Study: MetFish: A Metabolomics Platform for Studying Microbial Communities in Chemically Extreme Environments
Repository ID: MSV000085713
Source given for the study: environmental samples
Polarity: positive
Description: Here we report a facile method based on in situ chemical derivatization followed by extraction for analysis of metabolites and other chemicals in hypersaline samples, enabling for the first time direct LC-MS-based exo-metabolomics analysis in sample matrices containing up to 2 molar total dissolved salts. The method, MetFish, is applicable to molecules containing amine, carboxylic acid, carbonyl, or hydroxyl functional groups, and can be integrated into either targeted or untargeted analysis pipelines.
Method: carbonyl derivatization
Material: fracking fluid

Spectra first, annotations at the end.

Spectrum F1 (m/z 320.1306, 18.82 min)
85.0653: 21
157.0885: 170
158.0920: 15
170.0966: 11
171.1040: 164
172.0756: 145 "C11H10NO+ (loss of C6H12O2S)"
172.1086: 19
173.0792: 15
174.0131: 45
203.0940: 15
218.0632: 130 "C12H12NOS+ (loss of C5H10O2)"
221.0503: 104
236.0738: 999
237.0771: 86
262.0890: 15
305.1077: 227
306.1106: 23
320.1311: 815 "precursor"
Spectrum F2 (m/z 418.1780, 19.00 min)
97.0765: 36
107.0857: 103 "C8H11+"
109.0761: 69 "C6H9N2+"
109.1012: 46 "C8H13+"
113.0599: 166 "C6H9O2+"
122.0962: 40 "C8H12N+"
131.0728: 33
137.1072: 144 "C8H13N2+"
139.1227: 52 "C8H15N2+"
146.0968: 59 "C10H12N+"
165.1026: 91 "C9H13N2O+"
167.1177: 106 "C9H15N2O+"
170.0963: 999
171.1040: 482
172.1118: 190 "C12H14N+"
174.0912: 426
185.1072: 90 "C12H13N2+"
186.0910: 91 "C12H12NO+"
202.0864: 102 "C12H12NO2+"
206.0628: 33
218.0632: 171
234.0580: 293 "C12H12NO2S+ (loss of C9H16N2O2)"
235.0636: 68
236.0740: 228
250.0761: 36
372.1744: 141 "C20H26N3O2S+ (loss of CH2O2)"
400.1689: 34
418.1788: 39 "precursor"
Spectrum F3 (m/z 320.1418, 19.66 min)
72.0448: 15
85.0764: 71 "C4H9N2+"
131.0494: 18
146.0958: 49 "C10H12N+ (loss of C6H10N2O2S)"
157.0885: 83
159.0679: 16
160.0753: 37
170.0963: 999
171.1041: 920
172.0760: 70 "C11H10NO+ (loss of C5H12N2OS)"
172.1099: 120
174.0135: 38
174.0912: 392
175.0947: 34
184.0753: 18
185.1074: 76 "C12H13N2+ (loss of C4H9NO2S)"
186.0916: 76 "C12H12NO+ (loss of C4H10N2OS)"
202.0852: 91 "C12H12NO2+ (loss of C4H10N2S)"
203.0930: 43
206.0631: 30
218.0633: 125 "C12H12NOS+ (loss of C4H10N2O)"
221.0501: 86
234.0582: 172 "C12H12NO2S+ (loss of C4H10N2)"
235.0634: 18
236.0738: 739
237.0773: 73
250.0764: 32
305.1084: 58
Spectrum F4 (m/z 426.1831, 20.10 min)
117.0700: 30
133.0757: 40 "C8H9N2+"
146.0962: 31
157.0880: 42 "C8H13O3+"
158.0966: 63 "C11H12N+"
168.0802: 43
169.0884: 48
170.0963: 689
171.1041: 441
172.1116: 109 "C12H14N+"
173.1072: 128
174.0912: 233
175.1229: 195 "C11H15N2+"
176.1069: 226 "C11H14NO+"
185.1072: 43 "C12H13N2+"
186.0911: 76 "C12H12NO+"
202.0858: 47 "C12H12NO2+"
203.0928: 41
218.0632: 39
221.0506: 73
234.0583: 156
235.0639: 38
236.0738: 999
237.0763: 67
408.1736: 845 "C23H26N3O2S+ (loss of H2O)"
408.9814: 471
409.1773: 121
409.9835: 65
Spectrum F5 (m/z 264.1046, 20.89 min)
132.0807: 13
156.0804: 20
160.0756: 20
170.0964: 17
171.1041: 457
172.0758: 12
172.1076: 13
174.0132: 25
174.0912: 43
175.0991: 12
187.0991: 22
202.0683: 29
203.0939: 90
204.0476: 87 "C11H10NOS+ (loss of C3H8O)"
205.0555: 498
206.0585: 13
218.0632: 35
219.0711: 391
220.0788: 999 "C12H14NOS+ (loss of C2H4O)"
221.0817: 25
236.0738: 28
249.0814: 235
264.1049: 496 "precursor"
Spectrum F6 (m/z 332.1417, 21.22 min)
72.0450: 30
82.0656: 41 "C5H8N+"
83.0608: 77 "C4H7N2+"
97.0764: 349 "C5H9N2+"
131.0492: 39
146.0964: 54 "C10H12N+ (loss of C7H10N2O2S)"
157.0883: 55
160.0755: 45 "C10H10NO+ (loss of C7H12N2OS)"
166.9855: 32
170.0964: 999
171.1041: 689
172.1101: 50
174.0133: 114
174.0914: 433
185.1072: 35
186.0911: 78 "C12H12NO+ (loss of C5H10N2OS)"
202.0862: 91 "C12H12NO2+ (loss of C5H10N2S)"
203.0939: 126
206.0629: 37
218.0634: 155 "C12H12NOS+ (loss of C5H10N2O)"
221.0506: 84
234.0583: 146 "C12H12NO2S+ (loss of C5H10N2)"
235.0661: 58
236.0738: 756
237.0769: 60
276.0797: 116 "C13H14N3O2S+ (loss of C4H8)"
317.1192: 37
332.1427: 334 "precursor"
Spectrum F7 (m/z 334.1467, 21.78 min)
157.0885: 44
170.0964: 95
171.1041: 157
172.0756: 46 "C11H10NO+ (loss of C7H14O2S)"
172.1088: 20
174.0131: 28
174.0913: 43
186.0912: 11
202.0864: 11
203.0935: 15
218.0632: 76 "C12H12NOS+ (loss of C6H12O2)"
221.0504: 76
234.0574: 15
236.0738: 999
237.0769: 79
319.1237: 28
334.1469: 187 "precursor"
Spectrum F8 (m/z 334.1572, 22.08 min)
99.0921: 61 "C5H11N2+"
131.0493: 28
131.0728: 26
146.0966: 56 "C10H12N+ (loss of C7H12N2O2S)"
157.0885: 68
159.0679: 24
160.0755: 24
170.0963: 999
171.1041: 827
172.0753: 44 "C11H10NO+ (loss of C6H14N2OS)"
172.1110: 107 "C12H14N+ (loss of C5H10N2O2S)"
174.0137: 43
174.0913: 405
175.0945: 29
185.1071: 65 "C12H13N2+ (loss of C5H11NO2S)"
186.0913: 76 "C12H12NO+ (loss of C5H12N2OS)"
187.0623: 25
202.0860: 86 "C12H12NO2+ (loss of C5H12N2S)"
203.0931: 21
206.0630: 32
218.0631: 111 "C12H12NOS+ (loss of C5H12N2O)"
221.0504: 64
234.0580: 164 "C12H12NO2S+ (loss of C5H12N2)"
235.0655: 36
236.0738: 757
237.0776: 70
250.0763: 47
319.1239: 11
Spectrum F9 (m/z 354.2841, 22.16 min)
55.0550: 22
57.0706: 18
59.0499: 184 "C3H7O+"
83.0862: 16
87.0445: 115 "C4H7O2+"
89.0601: 25
101.0965: 46 "C6H13O+"
103.0757: 999 "C5H11O2+"
104.0790: 27
107.0705: 22
119.0705: 40 "C5H11O3+"
163.1325: 26
Spectrum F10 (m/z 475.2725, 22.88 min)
56.0501: 45 "C3H6N+"
80.0499: 44 "C5H6N+"
91.0546: 21
131.0488: 45 "C9H7O+"
131.0727: 21
146.0963: 52 "C10H12N+"
147.1171: 22
170.0963: 999
171.1036: 122
174.0912: 407
180.1740: 21
184.0749: 40
186.0908: 66
202.0853: 104
206.0637: 38
206.1534: 141
207.1854: 120 "C13H23N2+"
208.1689: 54
210.1848: 47
218.0634: 98 "C12H12NOS+"
223.1806: 185 "C13H23N2O+"
224.2119: 557 "C13H26N3+"
225.2157: 37
234.0582: 264
236.0738: 275
240.2064: 133 "C13H26N3O+"
252.0684: 76
428.2247: 36
Spectrum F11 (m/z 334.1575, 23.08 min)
57.0709: 20
72.0451: 17
99.0920: 36
146.0963: 22
157.0890: 46
160.0757: 20
170.0963: 445
171.1041: 500
172.0756: 27
172.1101: 48
174.0135: 14
174.0912: 202
185.1073: 46 "C12H13N2+ (loss of C5H11NO2S)"
186.0914: 33
186.1147: 40
198.1029: 23
202.0856: 38
203.0937: 70
218.0629: 37
221.0504: 123
234.0582: 65 "C12H12NO2S+ (loss of C5H12N2)"
236.0739: 999
237.0774: 69
250.0770: 28
319.1351: 40
334.1581: 374 "precursor"
Spectrum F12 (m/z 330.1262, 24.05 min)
72.0450: 25
129.0697: 19
131.0492: 35
131.0730: 28
146.0963: 47 "C10H12N+ (loss of C7H8N2O2S)"
157.0884: 25
159.0677: 26
160.0755: 32
170.0962: 999
171.1008: 86
174.0912: 404
175.0946: 30
184.0758: 22
186.0913: 53 "C12H12NO+ (loss of C5H8N2OS)"
187.0628: 23
202.0861: 107 "C12H12NO2+ (loss of C5H8N2S)"
203.0929: 25
206.0633: 44 "C11H12NOS+ (loss of C6H8N2O)"
234.0580: 219 "C12H12NO2S+ (loss of C5H8N2)"
235.0614: 22
236.1179: 47 "C15H14N3+ (loss of C2H6O2S)"
250.1335: 75 "C16H16N3+ (loss of CH4O2S)"
251.1412: 442
252.1445: 50
266.1648: 137 "C17H20N3+ (loss of O2S)"
267.1682: 18
315.1033: 34
330.1266: 269 "precursor"
Spectrum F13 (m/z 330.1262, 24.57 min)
72.0450: 23
131.0489: 39
131.0729: 26
146.0965: 57 "C10H12N+ (loss of C7H8N2O2S)"
157.0886: 18
159.0677: 23
160.0753: 19
170.0962: 999
171.1006: 88
174.0911: 411
175.0941: 29
186.0911: 59 "C12H12NO+ (loss of C5H8N2OS)"
187.0626: 25
202.0861: 92 "C12H12NO2+ (loss of C5H8N2S)"
206.0638: 47 "C11H12NOS+ (loss of C6H8N2O)"
234.0578: 242 "C12H12NO2S+ (loss of C5H8N2)"
235.0617: 18
236.1178: 26
250.1335: 80 "C16H16N3+ (loss of CH4O2S)"
251.1412: 409
252.1438: 48
266.1646: 148 "C17H20N3+ (loss of O2S)"
267.1671: 19
315.1019: 38
330.1264: 279 "precursor"
Spectrum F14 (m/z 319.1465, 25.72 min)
84.0813: 147 "C5H10N+"
157.0886: 261
158.0925: 20
170.0962: 33
171.1041: 73
172.0757: 199 "C11H10NO+ (loss of C6H13NOS)"
173.0787: 13
221.0507: 26
304.1241: 30
319.1473: 999 "precursor"
Spectrum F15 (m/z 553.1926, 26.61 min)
72.0449: 31
83.0607: 46 "C4H7N2+"
131.0491: 29
146.0959: 53 "C10H12N+"
170.0963: 999
171.1041: 591
172.1097: 58
174.0131: 19
174.0912: 375
184.1115: 34
186.0913: 432 "C12H12NO+"
187.0937: 32
198.1272: 37
202.0677: 58
202.0859: 97 "C12H12NO2+"
206.0633: 33
218.0635: 118 "C12H12NOS+"
224.1428: 60
234.0582: 422
235.0658: 232 "C10H11N4OS+"
236.0736: 322
237.1383: 53
242.0988: 36
270.0941: 94
274.0893: 517
275.0915: 54
288.1049: 75
318.1260: 73
Spectrum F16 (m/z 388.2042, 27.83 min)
81.0704: 100 "C6H9+"
82.0656: 126 "C5H8N+"
93.0704: 161 "C7H9+"
95.0860: 156 "C7H11+"
96.0812: 74 "C6H10N+"
97.1016: 100 "C7H13+"
109.1013: 98 "C8H13+"
121.1013: 147 "C9H13+"
136.1122: 263 "C9H14N+"
138.1277: 791 "C9H16N+"
153.1385: 585 "C9H17N2+"
170.0963: 777
171.1041: 999
172.1118: 261 "C12H14N+"
174.0912: 280
185.1075: 95 "C12H13N2+"
186.0916: 68 "C12H12NO+"
189.9906: 135
190.9932: 85
203.0762: 285
204.0795: 221
218.0635: 287 "C12H12NOS+ (loss of C9H18N2O)"
234.0588: 184 "C12H12NO2S+ (loss of C9H18N2)"
235.0461: 107
236.0510: 114 "C10H10N3O2S+ (loss of C11H20)"
236.0735: 659
250.0769: 552
388.2053: 155 "precursor"
Spectrum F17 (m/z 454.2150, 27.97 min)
59.0498: 49 "C3H7O+"
117.0700: 110 "C9H9+"
145.1012: 83 "C11H13+"
157.0886: 68
158.0963: 51 "C11H12N+"
159.0916: 49 "C10H11N2+"
168.0805: 61
169.0886: 96
170.0963: 706
171.1041: 721
172.1120: 179 "C12H14N+"
173.1071: 230
174.0914: 304
174.1151: 47
175.1232: 104 "C11H15N2+"
185.1072: 129 "C12H13N2+"
186.0908: 54 "C12H12NO+"
202.0860: 63 "C12H12NO2+"
203.0938: 61
204.1383: 661 "C13H18NO+"
205.1357: 56
218.0636: 110 "C12H12NOS+"
219.1494: 61 "C13H19N2O+"
221.0500: 88
234.0582: 125
236.0738: 999
237.0765: 58
408.1738: 352 "C23H26N3O2S+ (loss of C2H6O)"
Spectrum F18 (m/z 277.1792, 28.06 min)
57.0706: 99 "C4H9+"
131.0857: 22
144.0809: 24
147.0806: 15
157.0759: 31
157.0880: 12
158.0966: 31
159.0802: 32
159.0919: 42
159.1168: 62 "C12H15+ (loss of C5H10O3)"
161.0960: 60 "C11H13O+ (loss of C6H12O2)"
169.0757: 60
170.0837: 121
171.1044: 47
177.0903: 37
179.1066: 39
183.1165: 64 "C14H15+ (loss of C3H10O3)"
185.1073: 342
186.1104: 30
201.1272: 15
221.1169: 51 "C13H17O3+ (loss of C4H8)"
235.1691: 999 "C15H23O2+ (loss of C2H2O)"
236.0736: 32
236.1724: 89
277.1796: 613 "precursor"
Spectrum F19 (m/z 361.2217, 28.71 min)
57.0706: 23 "C4H9+"
68.9978: 11 "C3HO2+"
111.0079: 31 "C5H3O3+"
129.0183: 999 "C5H5O4+"
130.0218: 22
139.0026: 51
157.0131: 51 "C6H5O5+"
170.0966: 20
171.1043: 37
174.0908: 12
185.0808: 280 "C9H13O4+ (loss of C9H20O3)"
186.0844: 14
203.0945: 12
221.0509: 18
236.0740: 110
Spectrum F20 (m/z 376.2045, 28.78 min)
57.0705: 30
72.0450: 28
85.1018: 62 "C6H13+"
96.0810: 27
124.1119: 33
131.0490: 35
141.1384: 61 "C8H17N2+"
146.0963: 45 "C10H12N+"
157.0885: 35
160.0754: 31
170.0964: 999
171.1042: 909
172.1117: 138 "C12H14N+"
174.0138: 34
174.0913: 385
185.1075: 98 "C12H13N2+ (loss of C8H17NO2S)"
186.0913: 78 "C12H12NO+ (loss of C8H18N2OS)"
202.0861: 102 "C12H12NO2+ (loss of C8H18N2S)"
203.0930: 40
206.0638: 35
218.0635: 99 "C12H12NOS+ (loss of C8H18N2O)"
221.0508: 98
234.0584: 159 "C12H12NO2S+ (loss of C8H18N2)"
235.0647: 32
236.0739: 675
237.0771: 48
250.0770: 67
376.2049: 190 "precursor"

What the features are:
F1 (320.1306): Likely formula C17H21NO3S ([M+H]+, ion C17H22NO3S+).
Candidates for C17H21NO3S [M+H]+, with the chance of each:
- CC(=O)CC(C)S(=O)(=O)c1cccc2c(N(C)C)cccc12 (in silico) (0.11)
- other (0.89)
F2 (418.1780): Likely formula C21H27N3O4S ([M+H]+, ion C21H28N3O4S+). Likely class: Naphthalenes.
F3 (320.1418): Likely formula C16H21N3O2S ([M+H]+, ion C16H22N3O2S+).
Candidates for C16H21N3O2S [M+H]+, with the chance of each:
- CCC(C)=NNS(=O)(=O)c1cccc2c(N(C)C)cccc12 (in silico) (0.07)
- N,N-dimethyl-5-piperazin-1-ylsulfonylnaphthalen-1-amine, CN(C)c1cccc2c(S(=O)(=O)N3CCNCC3)cccc12 (0.03)
- other (0.90)
F4 (426.1831): Likely formula C23H27N3O3S ([M+H]+, ion C23H28N3O3S+).
F5 (264.1046): Likely formula C14H17NO2S ([M+H]+, ion C14H18NO2S+). Likely class: Naphthalenes.
F6 (332.1417): Likely formula C17H21N3O2S ([M+H]+, ion C17H22N3O2S+). Likely class: Naphthalenes.
F7 (334.1467): Likely formula C18H23NO3S ([M+H]+, ion C18H24NO3S+).
F8 (334.1572): Likely formula C17H23N3O2S ([M+H]+, ion C17H24N3O2S+). Likely class: Naphthalenes.
F9 (354.2841): Likely formula C17H36O6 ([M+NH4]+, ion C17H40NO6+).
Candidates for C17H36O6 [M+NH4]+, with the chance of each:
- CCCCOCCOCCOCOCCOCCOCCCC (0.25)
- other (0.75)
F10 (475.2725): Likely formula C25H38N4O3S ([M+H]+, ion C25H39N4O3S+).
F11 (334.1575): Likely formula C17H23N3O2S ([M+H]+, ion C17H24N3O2S+).
F12 (330.1262): Likely formula C17H19N3O2S ([M+H]+, ion C17H20N3O2S+).
Candidates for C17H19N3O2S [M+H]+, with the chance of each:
- Cc1cc(C)n(S(=O)(=O)c2cccc3c(N(C)C)cccc23)n1 (in silico) (0.15)
- other (0.85)
F13 (330.1262): Likely formula C17H19N3O2S ([M+H]+, ion C17H20N3O2S+).
Candidates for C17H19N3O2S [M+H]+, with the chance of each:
- Cc1cc(C)n(S(=O)(=O)c2cccc3c(N(C)C)cccc23)n1 (in silico) (0.15)
- other (0.85)
F14 (319.1465): Composition C17H23N2O2S+; not identified further. Likely class: Naphthalenes. Possibly formed in the source.
F15 (553.1926): Likely formula C28H32N4O4S2 ([M+H]+, ion C28H33N4O4S2+).
F16 (388.2042): Likely formula C21H29N3O2S ([M+H]+, ion C21H30N3O2S+).
F17 (454.2150): Likely formula C25H31N3O3S ([M+H]+, ion C25H32N3O3S+).
F18 (277.1792): Likely formula C17H24O3 ([M+H]+, ion C17H25O3+).
F19 (361.2217): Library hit: Tributyl citrate; C18H32O7; [M+H]+; CCCCOC(=O)CC(O)(CC(=O)OCCCC)C(=O)OCCCC.
F20 (376.2045): Likely formula C20H29N3O2S ([M+H]+, ion C20H30N3O2S+).
